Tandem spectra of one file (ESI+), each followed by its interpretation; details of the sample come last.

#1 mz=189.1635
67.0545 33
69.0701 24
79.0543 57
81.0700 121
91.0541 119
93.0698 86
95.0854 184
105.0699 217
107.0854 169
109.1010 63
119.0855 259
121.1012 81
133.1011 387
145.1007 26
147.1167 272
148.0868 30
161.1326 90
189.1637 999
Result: The ion is C14H21+. RT = 7.2 min

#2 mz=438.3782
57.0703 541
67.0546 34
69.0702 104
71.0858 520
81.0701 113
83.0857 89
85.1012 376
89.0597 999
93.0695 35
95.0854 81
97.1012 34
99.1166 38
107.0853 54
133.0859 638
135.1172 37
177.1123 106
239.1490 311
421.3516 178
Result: Ion C23H52NO6+, likely [M+NH4]+ of C23H48O6; structure open. Class: Organooxygen compounds. RT = 7.2 min.
Structure candidates for C23H48O6 [M+NH4]+, most likely first: 0.30 2-[2-[2-[2-(2-tridecoxyethoxy)ethoxy]ethoxy]ethoxy]ethanol, CCCCCCCCCCCCCOCCOCCOCCOCCOCCO; 0.70 other

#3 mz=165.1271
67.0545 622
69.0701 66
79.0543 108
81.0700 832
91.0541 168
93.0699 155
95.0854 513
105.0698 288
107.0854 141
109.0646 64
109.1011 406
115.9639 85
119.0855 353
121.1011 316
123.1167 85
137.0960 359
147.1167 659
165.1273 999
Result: The ion is C11H17O+. RT = 7.2 min

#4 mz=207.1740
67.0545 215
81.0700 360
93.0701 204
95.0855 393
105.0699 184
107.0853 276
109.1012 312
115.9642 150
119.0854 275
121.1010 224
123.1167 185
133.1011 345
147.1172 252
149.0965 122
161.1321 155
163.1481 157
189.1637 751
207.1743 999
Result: The ion is C14H23O+. RT = 7.2 min

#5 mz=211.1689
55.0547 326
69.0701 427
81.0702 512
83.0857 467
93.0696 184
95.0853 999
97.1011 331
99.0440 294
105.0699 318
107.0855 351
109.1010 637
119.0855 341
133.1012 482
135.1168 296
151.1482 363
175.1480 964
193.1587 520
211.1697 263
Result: The ion is C13H23O2+. RT = 7.2 min

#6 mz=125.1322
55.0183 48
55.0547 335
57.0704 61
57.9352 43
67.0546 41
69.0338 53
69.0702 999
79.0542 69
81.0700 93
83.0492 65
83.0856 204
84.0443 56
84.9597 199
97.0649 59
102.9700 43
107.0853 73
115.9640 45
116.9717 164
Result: The ion is C9H17+. RT = 7.2 min

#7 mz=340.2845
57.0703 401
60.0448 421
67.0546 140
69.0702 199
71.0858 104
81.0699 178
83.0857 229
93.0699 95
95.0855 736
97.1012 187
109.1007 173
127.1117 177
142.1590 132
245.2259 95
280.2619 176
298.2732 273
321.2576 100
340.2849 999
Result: The ion is C20H38NO3+. RT = 7.2 min

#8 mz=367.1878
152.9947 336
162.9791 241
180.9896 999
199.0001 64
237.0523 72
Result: Ion C16H32O7P+, likely [M+H]+ of C16H31O7P; structure open. Class: Organic phosphonic acids and derivatives. RT = 7.3 min.
Structure candidates for C16H31O7P [M+H]+, most likely first: 0.07 CCCCOC(=O)CC(C(=O)O)P(=O)(OCCCC)OCCCC (in silico); 0.05 CCCCOC(=O)CC(C(=O)OCCCC)P(=O)(OCC)OCC (in silico); 0.88 other

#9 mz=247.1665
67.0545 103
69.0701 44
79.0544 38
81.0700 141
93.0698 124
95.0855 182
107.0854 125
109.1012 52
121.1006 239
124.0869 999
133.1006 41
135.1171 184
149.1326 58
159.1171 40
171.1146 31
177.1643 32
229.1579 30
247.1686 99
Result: The ion is C12H19N6+. RT = 7.3 min

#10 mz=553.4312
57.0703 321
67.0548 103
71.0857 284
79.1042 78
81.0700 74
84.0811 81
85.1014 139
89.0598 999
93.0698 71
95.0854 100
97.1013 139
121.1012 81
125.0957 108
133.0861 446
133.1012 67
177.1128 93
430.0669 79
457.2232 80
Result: Ion C29H61O9+, likely [M+H]+ of C29H60O9; structure open. Class: Organooxygen compounds. RT = 7.3 min.
Structure candidates for C29H60O9 [M+H]+, most likely first: 0.27 CCCCCCCCCCCCCOCCOCCOCCOCCOCCOCCOCCOCCO; 0.03 CCCCCCC(C)CCCCCOCCOCCOCCOCCOCCOCCOCCOCCO (in silico); 0.70 other

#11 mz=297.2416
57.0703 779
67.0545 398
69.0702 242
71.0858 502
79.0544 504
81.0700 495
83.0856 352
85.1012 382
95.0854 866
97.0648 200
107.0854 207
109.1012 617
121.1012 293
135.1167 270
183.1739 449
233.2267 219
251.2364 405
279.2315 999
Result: The ion is C18H33O3+. RT = 7.4 min

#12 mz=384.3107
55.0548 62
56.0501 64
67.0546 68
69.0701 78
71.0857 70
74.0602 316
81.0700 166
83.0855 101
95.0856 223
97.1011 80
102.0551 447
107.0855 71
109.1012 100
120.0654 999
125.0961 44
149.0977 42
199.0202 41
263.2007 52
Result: The ion is C22H42NO4+. Class: Carboxylic acids and derivatives. RT = 7.4 min

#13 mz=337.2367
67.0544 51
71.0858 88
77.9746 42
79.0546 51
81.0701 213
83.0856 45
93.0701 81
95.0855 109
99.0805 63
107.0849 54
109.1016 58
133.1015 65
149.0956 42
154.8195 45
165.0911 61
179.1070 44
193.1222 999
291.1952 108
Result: The ion is C20H33O4+. Class: Fatty Acyls. RT = 7.5 min

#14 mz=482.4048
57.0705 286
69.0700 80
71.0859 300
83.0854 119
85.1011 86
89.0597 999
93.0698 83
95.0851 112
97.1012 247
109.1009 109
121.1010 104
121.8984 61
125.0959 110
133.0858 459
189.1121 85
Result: Ion C25H56NO7+, likely [M+NH4]+ of C25H52O7; structure open. Class: Organooxygen compounds. RT = 7.5 min.
Structure candidates for C25H52O7 [M+NH4]+, most likely first: 0.30 CCCCCCCCCCCCCOCCOCCOCCOCCOCCOCCO; 0.11 CC(C)CCCCCCCCCCOCCOCCOCCOCCOCCOCCO; 0.59 other

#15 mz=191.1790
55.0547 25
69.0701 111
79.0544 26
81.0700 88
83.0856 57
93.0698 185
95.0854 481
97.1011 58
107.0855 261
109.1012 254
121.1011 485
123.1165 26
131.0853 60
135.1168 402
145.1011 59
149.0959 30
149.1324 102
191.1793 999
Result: The ion is C14H23+. RT = 7.6 min

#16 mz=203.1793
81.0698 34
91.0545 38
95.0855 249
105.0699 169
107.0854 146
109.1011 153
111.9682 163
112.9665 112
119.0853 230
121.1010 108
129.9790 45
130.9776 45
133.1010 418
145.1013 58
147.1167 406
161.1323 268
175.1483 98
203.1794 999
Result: The ion is C15H23+. RT = 7.7 min

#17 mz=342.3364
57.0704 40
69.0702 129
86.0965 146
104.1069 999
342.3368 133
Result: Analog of Palmitoylethanolamide (CCCCCCCCCCCCCCCC(=O)NCCO); mass difference +42.0470, +C3H6. Ion C21H44NO2+, neutral C21H43NO2. Reads as C3H6 more (longer chain). The link is tentative. RT = 7.9 min

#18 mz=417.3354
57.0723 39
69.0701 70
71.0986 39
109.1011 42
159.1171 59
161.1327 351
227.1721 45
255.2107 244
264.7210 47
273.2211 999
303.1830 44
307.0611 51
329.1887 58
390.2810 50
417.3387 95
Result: Formula C27H44O3, ion [M+H]+. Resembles Tigogenin (CC1CCC2(OC1)OC1CC3C4CCC5CC(O)CCC5(C)C4CCC3(C)C1C2C) but not peak for peak; possibly an isomer. (Lipids and lipid-like molecules > Prenol lipids). RT = 8.1 min

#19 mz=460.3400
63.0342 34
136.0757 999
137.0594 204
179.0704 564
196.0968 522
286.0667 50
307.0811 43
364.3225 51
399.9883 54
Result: Ion C28H46NO4+, likely [M+H]+ of C28H45NO4; structure open. Class: Carboxylic acids and derivatives. RT = 8.1 min.
Structure candidates for C28H45NO4 [M+H]+, most likely first: 0.46 CCCCCCCCC=CCCCCCCCC(=O)NC(Cc1ccc(O)cc1)C(=O)OC; 0.54 other

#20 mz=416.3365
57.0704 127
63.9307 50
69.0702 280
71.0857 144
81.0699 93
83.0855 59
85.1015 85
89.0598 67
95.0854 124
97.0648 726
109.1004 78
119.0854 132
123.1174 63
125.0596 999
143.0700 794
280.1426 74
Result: The ion is C23H46NO5+. RT = 8.4 min

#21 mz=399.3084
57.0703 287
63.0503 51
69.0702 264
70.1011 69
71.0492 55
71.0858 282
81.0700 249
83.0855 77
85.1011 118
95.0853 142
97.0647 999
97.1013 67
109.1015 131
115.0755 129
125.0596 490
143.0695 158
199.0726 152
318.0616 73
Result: Best ion formula, uncertain: C23H43O5+. RT = 8.4 min

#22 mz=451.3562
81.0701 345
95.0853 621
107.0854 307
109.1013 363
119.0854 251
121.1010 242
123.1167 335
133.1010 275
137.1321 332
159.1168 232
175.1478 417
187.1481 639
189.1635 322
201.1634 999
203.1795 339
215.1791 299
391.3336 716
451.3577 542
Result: Neutral formula C31H48O3 ([M+H-H2O]+); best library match methyl betulonate, SMILES C=C(C)C1CCC2(C(=O)OC)CCC3(C)C(CCC4C5(C)CCC(=O)C(C)(C)C5CCC43C)C12. Compound class: Lipids and lipid-like molecules / Prenol lipids. RT = 8.7 min

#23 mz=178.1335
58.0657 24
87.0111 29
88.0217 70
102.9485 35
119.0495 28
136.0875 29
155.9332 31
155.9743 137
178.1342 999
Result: No confident match or formula. RT = 9.3 min

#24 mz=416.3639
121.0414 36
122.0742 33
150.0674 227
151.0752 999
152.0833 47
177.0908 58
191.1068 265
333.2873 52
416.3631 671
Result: Not annotated. RT = 9.9 min

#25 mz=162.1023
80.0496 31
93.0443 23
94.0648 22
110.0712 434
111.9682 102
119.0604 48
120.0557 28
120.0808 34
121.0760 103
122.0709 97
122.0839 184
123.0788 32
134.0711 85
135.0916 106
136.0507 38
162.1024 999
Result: The ion is C9H12N3+. RT = 11.7 min

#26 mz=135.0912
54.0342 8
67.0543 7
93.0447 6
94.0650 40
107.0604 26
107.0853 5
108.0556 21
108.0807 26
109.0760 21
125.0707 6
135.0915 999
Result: The ion is C8H11N2+. RT = 11.7 min

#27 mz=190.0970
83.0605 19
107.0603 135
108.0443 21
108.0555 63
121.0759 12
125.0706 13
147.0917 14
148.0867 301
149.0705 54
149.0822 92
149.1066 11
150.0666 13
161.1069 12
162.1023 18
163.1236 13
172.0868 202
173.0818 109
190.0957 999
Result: Unassigned. RT = 11.7 min

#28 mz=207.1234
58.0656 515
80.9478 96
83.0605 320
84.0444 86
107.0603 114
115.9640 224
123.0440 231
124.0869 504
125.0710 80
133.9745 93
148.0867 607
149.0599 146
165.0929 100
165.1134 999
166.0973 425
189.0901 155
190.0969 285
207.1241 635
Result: The ion is C10H15N4O+. RT = 11.8 min

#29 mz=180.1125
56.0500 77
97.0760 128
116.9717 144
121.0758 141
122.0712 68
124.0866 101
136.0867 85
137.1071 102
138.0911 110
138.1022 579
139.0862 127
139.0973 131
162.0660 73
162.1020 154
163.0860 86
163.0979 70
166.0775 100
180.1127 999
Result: The ion is C9H14N3O+. RT = 11.8 min

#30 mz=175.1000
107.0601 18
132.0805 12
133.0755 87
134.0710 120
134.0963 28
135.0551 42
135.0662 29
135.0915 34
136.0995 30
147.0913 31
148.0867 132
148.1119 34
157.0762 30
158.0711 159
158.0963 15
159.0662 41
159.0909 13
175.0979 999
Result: The ion is C9H11N4+. RT = 11.8 min

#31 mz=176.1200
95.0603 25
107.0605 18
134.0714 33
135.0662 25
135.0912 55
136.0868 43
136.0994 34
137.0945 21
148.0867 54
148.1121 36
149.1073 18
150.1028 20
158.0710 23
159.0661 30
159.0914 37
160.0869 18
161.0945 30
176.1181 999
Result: The ion is C10H14N3+. RT = 11.8 min

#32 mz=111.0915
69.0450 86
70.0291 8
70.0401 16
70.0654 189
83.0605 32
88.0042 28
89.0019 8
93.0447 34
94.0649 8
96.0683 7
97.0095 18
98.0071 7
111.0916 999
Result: The ion is C6H11N2+. RT = 11.8 min

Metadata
Source: Homo sapiens
Mass spectrometer: Q Exactive
Study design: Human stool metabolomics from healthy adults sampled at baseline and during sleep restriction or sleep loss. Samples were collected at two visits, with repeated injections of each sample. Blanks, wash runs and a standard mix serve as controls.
Material: stool
Extract: ethanol-water (9:1)
Treatment: sleep restriction/sleep loss
Method: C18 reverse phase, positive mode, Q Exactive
Time: visit 2
Title: ONR Primary - Stool
Tags: metabolomics, GNPS, Humans, Sleep
MassIVE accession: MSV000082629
